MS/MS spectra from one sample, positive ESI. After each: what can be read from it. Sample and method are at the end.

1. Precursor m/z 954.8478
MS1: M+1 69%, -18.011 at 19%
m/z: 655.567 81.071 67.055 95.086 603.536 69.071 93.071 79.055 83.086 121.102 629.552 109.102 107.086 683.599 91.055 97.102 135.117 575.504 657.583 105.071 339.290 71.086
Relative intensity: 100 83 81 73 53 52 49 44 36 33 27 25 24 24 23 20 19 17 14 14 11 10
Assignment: Level 3: TG 58:5 | C61H108O6 | [M+NH4]+. RT = 11.1 min Energy setting: 40.
Fragment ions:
67.055 = C5H7+
69.071 = C5H9+
71.086 = C5H11+
79.055 = C6H7+
81.071 = C6H9+
83.086 = C6H11+
91.055 = C7H7+
93.071 = C7H9+
95.086 = C7H11+
97.102 = C7H13+
105.071 = C8H9+
107.086 = C8H11+
109.102 = C8H13+
121.102 = C9H13+
135.117 = C10H15+

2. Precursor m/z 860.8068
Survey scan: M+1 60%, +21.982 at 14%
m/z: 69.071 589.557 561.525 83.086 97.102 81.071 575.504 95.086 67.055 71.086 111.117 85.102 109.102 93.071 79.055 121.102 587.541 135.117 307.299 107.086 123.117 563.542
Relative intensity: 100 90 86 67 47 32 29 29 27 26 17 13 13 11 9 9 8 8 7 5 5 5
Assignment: Ion C55H106NO5+, likely [M+NH4]+ of C55H102O5; structure open. Likely class: Glycerolipids. RT = 11.1 min Energy setting: 40.
Fragment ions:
67.055 = C5H7+
69.071 = C5H9+
71.086 = C5H11+
79.055 = C6H7+
81.071 = C6H9+
83.086 = C6H11+
85.102 = C6H13+
93.071 = C7H9+
95.086 = C7H11+
97.102 = C7H13+
107.086 = C8H11+
109.102 = C8H13+
111.117 = C8H15+
121.102 = C9H13+
123.117 = C9H15+
135.117 = C10H15+
563.542 = C37H71O3+

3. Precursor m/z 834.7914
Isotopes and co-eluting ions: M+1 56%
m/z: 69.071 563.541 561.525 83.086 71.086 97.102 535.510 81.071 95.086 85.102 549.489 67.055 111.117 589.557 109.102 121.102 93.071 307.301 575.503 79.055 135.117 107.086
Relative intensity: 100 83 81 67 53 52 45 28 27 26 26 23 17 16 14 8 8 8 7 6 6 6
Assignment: Ion C53H104NO5+, likely [M+NH4]+ of C53H100O5; structure open. Likely class: Glycerolipids. RT = 11.1 min Energy setting: 40.
Fragment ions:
67.055 = C5H7+
69.071 = C5H9+
71.086 = C5H11+
79.055 = C6H7+
81.071 = C6H9+
83.086 = C6H11+
85.102 = C6H13+
93.071 = C7H9+
95.086 = C7H11+
97.102 = C7H13+
107.086 = C8H11+
109.102 = C8H13+
111.117 = C8H15+
121.102 = C9H13+
135.117 = C10H15+
307.301 = C21H39O+
589.557 = C39H73O3+

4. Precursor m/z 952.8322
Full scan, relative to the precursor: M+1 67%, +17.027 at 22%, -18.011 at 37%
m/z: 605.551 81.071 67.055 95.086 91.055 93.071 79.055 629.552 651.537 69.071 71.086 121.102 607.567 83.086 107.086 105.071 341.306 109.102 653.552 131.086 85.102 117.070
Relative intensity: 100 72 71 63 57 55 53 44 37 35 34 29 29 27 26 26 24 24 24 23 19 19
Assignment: triacylglycerol; TG 58:6; C61H106O6; [M+NH4]+. RT = 11.1 min Energy setting: 40.
Fragment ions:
67.055 = C5H7+
69.071 = C5H9+
71.086 = C5H11+
79.055 = C6H7+
81.071 = C6H9+
83.086 = C6H11+
85.102 = C6H13+
91.055 = C7H7+
93.071 = C7H9+
95.086 = C7H11+
105.071 = C8H9+
107.086 = C8H11+
109.102 = C8H13+
117.070 = C9H9+
121.102 = C9H13+
131.086 = C10H11+

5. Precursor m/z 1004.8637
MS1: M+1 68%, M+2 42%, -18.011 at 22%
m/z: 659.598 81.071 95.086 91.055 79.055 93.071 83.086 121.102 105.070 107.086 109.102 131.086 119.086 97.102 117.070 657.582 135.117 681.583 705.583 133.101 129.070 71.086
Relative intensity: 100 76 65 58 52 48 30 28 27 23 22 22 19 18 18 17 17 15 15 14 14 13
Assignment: Lipid: TG 62:8 (C65H110O6, [M+NH4]+). RT = 11.1 min Energy setting: 40.
Fragment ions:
71.086 = C5H11+
79.055 = C6H7+
81.071 = C6H9+
83.086 = C6H11+
91.055 = C7H7+
93.071 = C7H9+
95.086 = C7H11+
97.102 = C7H13+
105.070 = C8H9+
107.086 = C8H11+
109.102 = C8H13+
117.070 = C9H9+
119.086 = C9H11+
121.102 = C9H13+
129.070 = C10H9+
131.086 = C10H11+
133.101 = C10H13+
135.117 = C10H15+

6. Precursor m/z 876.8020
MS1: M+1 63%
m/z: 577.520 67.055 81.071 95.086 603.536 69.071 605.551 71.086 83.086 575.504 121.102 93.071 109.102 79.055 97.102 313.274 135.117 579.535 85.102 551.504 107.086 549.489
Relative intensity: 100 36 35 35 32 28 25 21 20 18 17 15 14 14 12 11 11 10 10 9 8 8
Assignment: Lipid: TG 52:2 (C55H102O6, [M+NH4]+). RT = 11.1 min Energy setting: 40.
Fragment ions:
67.055 = C5H7+
69.071 = C5H9+
71.086 = C5H11+
79.055 = C6H7+
81.071 = C6H9+
83.086 = C6H11+
85.102 = C6H13+
93.071 = C7H9+
95.086 = C7H11+
97.102 = C7H13+
107.086 = C8H11+
109.102 = C8H13+
121.102 = C9H13+
135.117 = C10H15+

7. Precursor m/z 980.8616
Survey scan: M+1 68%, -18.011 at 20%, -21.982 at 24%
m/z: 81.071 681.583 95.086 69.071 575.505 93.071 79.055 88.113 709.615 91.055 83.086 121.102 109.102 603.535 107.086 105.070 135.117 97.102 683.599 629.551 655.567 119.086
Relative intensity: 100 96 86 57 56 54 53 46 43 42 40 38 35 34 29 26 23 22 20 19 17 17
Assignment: The ion is C63H114NO6+. Likely class: Glycerolipids. RT = 11.1 min Energy setting: 40.
Fragment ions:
69.071 = C5H9+
79.055 = C6H7+
81.071 = C6H9+
83.086 = C6H11+
91.055 = C7H7+
93.071 = C7H9+
95.086 = C7H11+
97.102 = C7H13+
105.070 = C8H9+
107.086 = C8H11+
109.102 = C8H13+
119.086 = C9H11+
121.102 = C9H13+
135.117 = C10H15+

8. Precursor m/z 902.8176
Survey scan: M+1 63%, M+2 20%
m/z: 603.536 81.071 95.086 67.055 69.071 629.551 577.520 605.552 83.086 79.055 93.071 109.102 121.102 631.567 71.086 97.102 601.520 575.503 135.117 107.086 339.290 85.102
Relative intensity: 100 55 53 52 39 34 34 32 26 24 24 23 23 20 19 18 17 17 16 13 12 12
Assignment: triacylglycerol; TG 54:3; C57H104O6; [M+NH4]+. RT = 11.1 min Energy setting: 40.
Fragment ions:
67.055 = C5H7+
69.071 = C5H9+
71.086 = C5H11+
79.055 = C6H7+
81.071 = C6H9+
83.086 = C6H11+
85.102 = C6H13+
93.071 = C7H9+
95.086 = C7H11+
97.102 = C7H13+
107.086 = C8H11+
109.102 = C8H13+
121.102 = C9H13+
135.117 = C10H15+

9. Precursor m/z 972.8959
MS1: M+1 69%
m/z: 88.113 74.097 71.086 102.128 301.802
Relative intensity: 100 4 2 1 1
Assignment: The ion is C62H118NO6+. Likely class: Glycerolipids. RT = 11.1 min Energy setting: 40.

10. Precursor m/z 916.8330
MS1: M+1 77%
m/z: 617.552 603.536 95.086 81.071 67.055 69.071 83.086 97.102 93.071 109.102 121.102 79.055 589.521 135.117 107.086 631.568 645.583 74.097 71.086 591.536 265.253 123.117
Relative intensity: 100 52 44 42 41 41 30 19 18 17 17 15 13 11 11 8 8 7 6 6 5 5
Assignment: Level 3: TG 55:3 | C58H106O6 | [M+NH4]+. Only the total of carbons and double bonds is known. RT = 11.1 min Energy setting: 40.
Fragment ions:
67.055 = C5H7+
69.071 = C5H9+
71.086 = C5H11+
74.097 = C4H12N+
79.055 = C6H7+
81.071 = C6H9+
83.086 = C6H11+
93.071 = C7H9+
95.086 = C7H11+
97.102 = C7H13+
107.086 = C8H11+
109.102 = C8H13+
121.102 = C9H13+
123.117 = C9H15+
135.117 = C10H15+
631.568 = C41H75O4+

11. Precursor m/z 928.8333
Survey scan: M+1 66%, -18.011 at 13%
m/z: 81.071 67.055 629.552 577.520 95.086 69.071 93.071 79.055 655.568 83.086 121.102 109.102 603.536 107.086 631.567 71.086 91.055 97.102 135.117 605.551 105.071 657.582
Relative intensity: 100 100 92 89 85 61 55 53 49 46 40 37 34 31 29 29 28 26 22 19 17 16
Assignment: Lipid: TG 56:4 (C59H106O6, [M+NH4]+). Sum composition; the individual chains are not resolved. RT = 11.1 min Energy setting: 40.
Fragment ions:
67.055 = C5H7+
69.071 = C5H9+
71.086 = C5H11+
79.055 = C6H7+
81.071 = C6H9+
83.086 = C6H11+
91.055 = C7H7+
93.071 = C7H9+
95.086 = C7H11+
97.102 = C7H13+
105.071 = C8H9+
107.086 = C8H11+
109.102 = C8H13+
121.102 = C9H13+
135.117 = C10H15+
655.568 = C43H75O4+

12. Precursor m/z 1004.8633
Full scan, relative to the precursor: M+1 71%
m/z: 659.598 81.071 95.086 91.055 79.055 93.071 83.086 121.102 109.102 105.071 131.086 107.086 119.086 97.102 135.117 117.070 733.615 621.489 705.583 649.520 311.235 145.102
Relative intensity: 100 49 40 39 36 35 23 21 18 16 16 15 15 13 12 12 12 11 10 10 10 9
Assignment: Level 3: TG 62:8 | C65H110O6 | [M+NH4]+. RT = 11.1 min Energy setting: 40.
Fragment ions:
79.055 = C6H7+
81.071 = C6H9+
83.086 = C6H11+
91.055 = C7H7+
93.071 = C7H9+
95.086 = C7H11+
97.102 = C7H13+
105.071 = C8H9+
107.086 = C8H11+
109.102 = C8H13+
117.070 = C9H9+
119.086 = C9H11+
121.102 = C9H13+
131.086 = C10H11+
135.117 = C10H15+
145.102 = C11H13+

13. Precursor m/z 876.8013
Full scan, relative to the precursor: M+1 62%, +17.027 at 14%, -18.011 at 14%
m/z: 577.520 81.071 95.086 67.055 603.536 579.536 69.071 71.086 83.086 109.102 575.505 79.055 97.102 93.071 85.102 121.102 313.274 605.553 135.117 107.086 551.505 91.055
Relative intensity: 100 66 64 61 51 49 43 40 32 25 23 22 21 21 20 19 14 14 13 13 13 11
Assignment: Lipid: TG 52:2 (C55H102O6, [M+NH4]+). Only the total of carbons and double bonds is known. RT = 11.2 min Energy setting: 40.
Fragment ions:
67.055 = C5H7+
69.071 = C5H9+
71.086 = C5H11+
79.055 = C6H7+
81.071 = C6H9+
83.086 = C6H11+
85.102 = C6H13+
91.055 = C7H7+
93.071 = C7H9+
95.086 = C7H11+
97.102 = C7H13+
107.086 = C8H11+
109.102 = C8H13+
121.102 = C9H13+
135.117 = C10H15+
605.553 = C39H73O4+

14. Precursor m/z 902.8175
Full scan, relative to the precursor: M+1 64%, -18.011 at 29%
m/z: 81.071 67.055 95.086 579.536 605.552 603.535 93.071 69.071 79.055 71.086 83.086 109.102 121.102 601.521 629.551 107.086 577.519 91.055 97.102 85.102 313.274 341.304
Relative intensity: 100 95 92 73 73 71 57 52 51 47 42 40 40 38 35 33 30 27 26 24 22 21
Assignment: [M+NH4]+ of TG 54:3, C57H104O6 (rule-based lipid annotation). Only the total of carbons and double bonds is known. RT = 11.2 min Energy setting: 40.
Fragment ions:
67.055 = C5H7+
69.071 = C5H9+
71.086 = C5H11+
79.055 = C6H7+
81.071 = C6H9+
83.086 = C6H11+
85.102 = C6H13+
91.055 = C7H7+
93.071 = C7H9+
95.086 = C7H11+
97.102 = C7H13+
107.086 = C8H11+
109.102 = C8H13+
121.102 = C9H13+

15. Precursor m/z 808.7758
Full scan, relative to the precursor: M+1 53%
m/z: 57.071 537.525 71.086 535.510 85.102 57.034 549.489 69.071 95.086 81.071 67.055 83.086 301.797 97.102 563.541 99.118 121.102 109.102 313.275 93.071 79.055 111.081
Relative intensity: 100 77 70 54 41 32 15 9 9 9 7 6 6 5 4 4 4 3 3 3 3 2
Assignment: Ion C51H102NO5+, likely [M+NH4]+ of C51H98O5; structure open. Likely class: Glycerolipids. RT = 11.2 min Energy setting: 40.
Fragment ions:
57.034 = C3H5O+
57.071 = C4H9+
67.055 = C5H7+
69.071 = C5H9+
71.086 = C5H11+
81.071 = C6H9+
83.086 = C6H11+
85.102 = C6H13+
95.086 = C7H11+
97.102 = C7H13+
99.118 = C7H15+
121.102 = C9H13+

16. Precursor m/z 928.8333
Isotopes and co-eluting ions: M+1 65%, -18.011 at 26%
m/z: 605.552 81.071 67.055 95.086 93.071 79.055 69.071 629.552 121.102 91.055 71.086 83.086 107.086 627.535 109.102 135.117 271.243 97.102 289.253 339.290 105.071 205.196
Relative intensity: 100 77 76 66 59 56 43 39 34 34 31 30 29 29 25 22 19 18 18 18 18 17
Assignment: [M+NH4]+ of TG 56:4, C59H106O6 (rule-based lipid annotation). RT = 11.2 min Energy setting: 40.
Fragment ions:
67.055 = C5H7+
69.071 = C5H9+
71.086 = C5H11+
79.055 = C6H7+
81.071 = C6H9+
83.086 = C6H11+
91.055 = C7H7+
93.071 = C7H9+
95.086 = C7H11+
97.102 = C7H13+
105.071 = C8H9+
107.086 = C8H11+
109.102 = C8H13+
121.102 = C9H13+
135.117 = C10H15+
205.196 = C15H25+
271.243 = C20H31+

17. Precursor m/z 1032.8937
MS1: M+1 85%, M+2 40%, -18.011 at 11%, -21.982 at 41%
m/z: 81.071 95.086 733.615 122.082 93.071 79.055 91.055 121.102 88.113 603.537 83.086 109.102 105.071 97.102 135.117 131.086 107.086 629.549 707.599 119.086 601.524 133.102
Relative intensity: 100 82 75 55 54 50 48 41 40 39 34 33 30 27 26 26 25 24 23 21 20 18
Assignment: The ion is C67H118NO6+. Likely class: Glycerolipids. RT = 11.2 min Energy setting: 40.
Fragment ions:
79.055 = C6H7+
81.071 = C6H9+
83.086 = C6H11+
91.055 = C7H7+
93.071 = C7H9+
95.086 = C7H11+
97.102 = C7H13+
105.071 = C8H9+
107.086 = C8H11+
109.102 = C8H13+
119.086 = C9H11+
121.102 = C9H13+
131.086 = C10H11+
133.102 = C10H13+
135.117 = C10H15+
601.524 = C39H69O4+
603.537 = C39H71O4+
733.615 = C49H81O4+

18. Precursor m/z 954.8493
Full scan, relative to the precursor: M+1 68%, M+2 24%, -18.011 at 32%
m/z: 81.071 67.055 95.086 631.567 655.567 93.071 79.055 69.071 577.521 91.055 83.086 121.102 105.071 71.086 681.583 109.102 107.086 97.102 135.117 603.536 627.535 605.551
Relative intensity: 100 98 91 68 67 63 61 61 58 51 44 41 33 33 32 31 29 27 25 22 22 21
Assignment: Lipid: TG 58:5 (C61H108O6, [M+NH4]+). Sum composition; the individual chains are not resolved. RT = 11.2 min Energy setting: 40.
Fragment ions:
67.055 = C5H7+
69.071 = C5H9+
71.086 = C5H11+
79.055 = C6H7+
81.071 = C6H9+
83.086 = C6H11+
91.055 = C7H7+
93.071 = C7H9+
95.086 = C7H11+
97.102 = C7H13+
105.071 = C8H9+
107.086 = C8H11+
109.102 = C8H13+
121.102 = C9H13+
135.117 = C10H15+

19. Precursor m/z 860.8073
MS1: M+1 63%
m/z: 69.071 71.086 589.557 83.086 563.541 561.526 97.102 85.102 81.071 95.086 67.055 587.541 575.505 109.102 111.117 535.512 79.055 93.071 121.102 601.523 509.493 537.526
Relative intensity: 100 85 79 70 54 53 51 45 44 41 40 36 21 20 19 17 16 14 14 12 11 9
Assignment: Ion C55H106NO5+, likely [M+NH4]+ of C55H102O5; structure open. Likely class: Glycerolipids. RT = 11.2 min Energy setting: 40.
Fragment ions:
67.055 = C5H7+
69.071 = C5H9+
71.086 = C5H11+
79.055 = C6H7+
81.071 = C6H9+
83.086 = C6H11+
85.102 = C6H13+
93.071 = C7H9+
95.086 = C7H11+
97.102 = C7H13+
109.102 = C8H13+
111.117 = C8H15+
121.102 = C9H13+
535.512 = C35H67O3+
537.526 = C35H69O3+
561.526 = C37H69O3+

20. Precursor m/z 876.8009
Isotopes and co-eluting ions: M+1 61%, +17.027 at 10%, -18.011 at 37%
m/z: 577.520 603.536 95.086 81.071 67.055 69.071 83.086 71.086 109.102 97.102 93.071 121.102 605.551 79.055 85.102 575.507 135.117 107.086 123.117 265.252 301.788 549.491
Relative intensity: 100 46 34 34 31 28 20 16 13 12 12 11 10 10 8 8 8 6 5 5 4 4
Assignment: [M+NH4]+ of TG 52:2, C55H102O6 (rule-based lipid annotation). Only the total of carbons and double bonds is known. RT = 11.2 min Energy setting: 40.
Fragment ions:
67.055 = C5H7+
69.071 = C5H9+
71.086 = C5H11+
79.055 = C6H7+
81.071 = C6H9+
83.086 = C6H11+
85.102 = C6H13+
93.071 = C7H9+
95.086 = C7H11+
97.102 = C7H13+
107.086 = C8H11+
109.102 = C8H13+
121.102 = C9H13+
123.117 = C9H15+
135.117 = C10H15+
549.491 = C35H65O4+
575.507 = C37H67O4+

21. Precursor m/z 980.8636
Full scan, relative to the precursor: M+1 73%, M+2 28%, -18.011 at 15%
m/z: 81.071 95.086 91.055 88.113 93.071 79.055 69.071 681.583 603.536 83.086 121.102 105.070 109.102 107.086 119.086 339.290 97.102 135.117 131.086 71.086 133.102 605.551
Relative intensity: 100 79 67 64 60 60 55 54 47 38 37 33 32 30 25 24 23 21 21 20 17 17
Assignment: The ion is C63H114NO6+. Likely class: Glycerolipids. RT = 11.2 min Energy setting: 40.
Fragment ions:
69.071 = C5H9+
71.086 = C5H11+
79.055 = C6H7+
81.071 = C6H9+
83.086 = C6H11+
91.055 = C7H7+
93.071 = C7H9+
95.086 = C7H11+
97.102 = C7H13+
105.070 = C8H9+
107.086 = C8H11+
109.102 = C8H13+
119.086 = C9H11+
121.102 = C9H13+
131.086 = C10H11+
133.102 = C10H13+
135.117 = C10H15+

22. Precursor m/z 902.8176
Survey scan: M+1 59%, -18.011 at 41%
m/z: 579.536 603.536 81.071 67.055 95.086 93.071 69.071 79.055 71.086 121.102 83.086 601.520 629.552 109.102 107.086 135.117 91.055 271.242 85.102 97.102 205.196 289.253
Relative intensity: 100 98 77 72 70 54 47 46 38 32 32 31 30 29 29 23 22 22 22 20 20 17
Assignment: Level 3: TG 54:3 | C57H104O6 | [M+NH4]+. RT = 11.2 min Energy setting: 40.
Fragment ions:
67.055 = C5H7+
69.071 = C5H9+
71.086 = C5H11+
79.055 = C6H7+
81.071 = C6H9+
83.086 = C6H11+
85.102 = C6H13+
91.055 = C7H7+
93.071 = C7H9+
95.086 = C7H11+
97.102 = C7H13+
107.086 = C8H11+
109.102 = C8H13+
121.102 = C9H13+
135.117 = C10H15+
205.196 = C15H25+

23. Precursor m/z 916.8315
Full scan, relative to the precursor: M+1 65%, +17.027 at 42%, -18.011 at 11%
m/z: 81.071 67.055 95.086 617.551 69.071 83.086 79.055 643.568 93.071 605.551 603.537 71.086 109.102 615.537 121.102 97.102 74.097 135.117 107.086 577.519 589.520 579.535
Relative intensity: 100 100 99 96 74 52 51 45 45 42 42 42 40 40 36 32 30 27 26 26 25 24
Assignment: The ion is C58H110NO6+. Likely class: Glycerolipids. RT = 11.3 min Energy setting: 40.
Fragment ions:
67.055 = C5H7+
69.071 = C5H9+
71.086 = C5H11+
79.055 = C6H7+
81.071 = C6H9+
83.086 = C6H11+
93.071 = C7H9+
95.086 = C7H11+
97.102 = C7H13+
107.086 = C8H11+
109.102 = C8H13+
121.102 = C9H13+
135.117 = C10H15+
603.537 = C39H71O4+
615.537 = C40H71O4+

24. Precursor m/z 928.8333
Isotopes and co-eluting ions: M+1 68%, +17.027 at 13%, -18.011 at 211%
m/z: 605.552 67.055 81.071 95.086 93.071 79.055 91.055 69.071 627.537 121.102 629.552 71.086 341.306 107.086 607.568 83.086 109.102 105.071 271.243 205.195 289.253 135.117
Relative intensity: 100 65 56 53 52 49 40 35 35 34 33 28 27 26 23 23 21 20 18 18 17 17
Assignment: Level 3: TG 56:4 | C59H106O6 | [M+NH4]+. Sum composition; the individual chains are not resolved. RT = 11.3 min Energy setting: 40.
Fragment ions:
67.055 = C5H7+
69.071 = C5H9+
71.086 = C5H11+
79.055 = C6H7+
81.071 = C6H9+
83.086 = C6H11+
91.055 = C7H7+
93.071 = C7H9+
95.086 = C7H11+
105.071 = C8H9+
107.086 = C8H11+
109.102 = C8H13+
121.102 = C9H13+
135.117 = C10H15+
607.568 = C39H75O4+

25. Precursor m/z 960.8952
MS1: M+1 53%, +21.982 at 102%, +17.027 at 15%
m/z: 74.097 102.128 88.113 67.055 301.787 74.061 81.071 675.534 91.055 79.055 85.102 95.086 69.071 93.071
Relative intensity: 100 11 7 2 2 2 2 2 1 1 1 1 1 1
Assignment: The ion is C61H118NO6+. RT = 11.3 min Energy setting: 40.

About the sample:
Species: Homo sapiens; Rickettsia parkeri
MS platform: Thermo Q Exactive HF hybrid Orbitrap
Study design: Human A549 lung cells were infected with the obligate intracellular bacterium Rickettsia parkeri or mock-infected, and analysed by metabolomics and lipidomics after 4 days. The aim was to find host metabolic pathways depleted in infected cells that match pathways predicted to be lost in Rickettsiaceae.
Treatment: Rickettsia parkeri infection
Time: 4 days
Strain: A549
Material: A549 cells
Title: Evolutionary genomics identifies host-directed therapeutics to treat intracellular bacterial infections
